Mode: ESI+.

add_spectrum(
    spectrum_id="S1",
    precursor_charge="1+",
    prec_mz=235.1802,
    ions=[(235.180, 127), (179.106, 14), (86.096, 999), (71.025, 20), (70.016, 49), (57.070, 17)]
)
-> Likely formula C14H22N2O ([M+H]+, ion C14H23N2O+). Estimated probability 0.99.
Peak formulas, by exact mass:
m/z 86.096 C5H12N+
m/z 235.180 precursor

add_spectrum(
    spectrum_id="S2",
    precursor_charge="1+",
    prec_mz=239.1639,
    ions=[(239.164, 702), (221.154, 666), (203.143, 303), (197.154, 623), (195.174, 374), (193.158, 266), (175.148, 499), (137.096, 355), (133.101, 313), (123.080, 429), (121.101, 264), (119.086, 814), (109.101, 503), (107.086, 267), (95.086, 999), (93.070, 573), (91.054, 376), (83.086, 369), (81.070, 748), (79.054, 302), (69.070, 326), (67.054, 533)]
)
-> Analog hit: FA 13:1;O2 | [M+H-H2O]+ | delta +12.0000 | +C. That gives C14H23O3+. The formula is firmer than the structure.
Peak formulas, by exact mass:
m/z 67.054 C5H7+
m/z 69.070 C5H9+
m/z 79.054 C6H7+
m/z 81.070 C6H9+
m/z 83.086 C6H11+
m/z 91.054 C7H7+
m/z 93.070 C7H9+
m/z 95.086 C7H11+
m/z 107.086 C8H11+
m/z 109.101 C8H13+
m/z 119.086 C9H11+
m/z 121.101 C9H13+
m/z 123.080 C8H11O+
m/z 133.101 C10H13+
m/z 137.096 C9H13O+
m/z 175.148 C13H19+ (loss of CH2O2 + H2O)
m/z 193.158 C13H21O+ (loss of CH2O2)
m/z 239.164 precursor

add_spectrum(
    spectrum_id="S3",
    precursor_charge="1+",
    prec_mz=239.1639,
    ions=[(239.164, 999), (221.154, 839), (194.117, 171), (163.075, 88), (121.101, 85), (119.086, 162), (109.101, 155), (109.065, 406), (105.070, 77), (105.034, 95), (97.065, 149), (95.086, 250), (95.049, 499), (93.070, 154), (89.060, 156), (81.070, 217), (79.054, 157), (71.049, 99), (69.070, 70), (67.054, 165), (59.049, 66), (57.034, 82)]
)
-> Composition C14H23O3+; not identified further. Estimated probability 0.99.
Peak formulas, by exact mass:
m/z 57.034 C3H5O+
m/z 59.049 C3H7O+
m/z 67.054 C5H7+
m/z 69.070 C5H9+
m/z 71.049 C4H7O+
m/z 79.054 C6H7+
m/z 81.070 C6H9+
m/z 93.070 C7H9+
m/z 95.049 C6H7O+
m/z 95.086 C7H11+
m/z 97.065 C6H9O+
m/z 105.034 C7H5O+
m/z 105.070 C8H9+
m/z 109.065 C7H9O+
m/z 109.101 C8H13+
m/z 119.086 C9H11+
m/z 121.101 C9H13+
m/z 221.154 C14H21O2+ (loss of H2O)
m/z 239.164 precursor
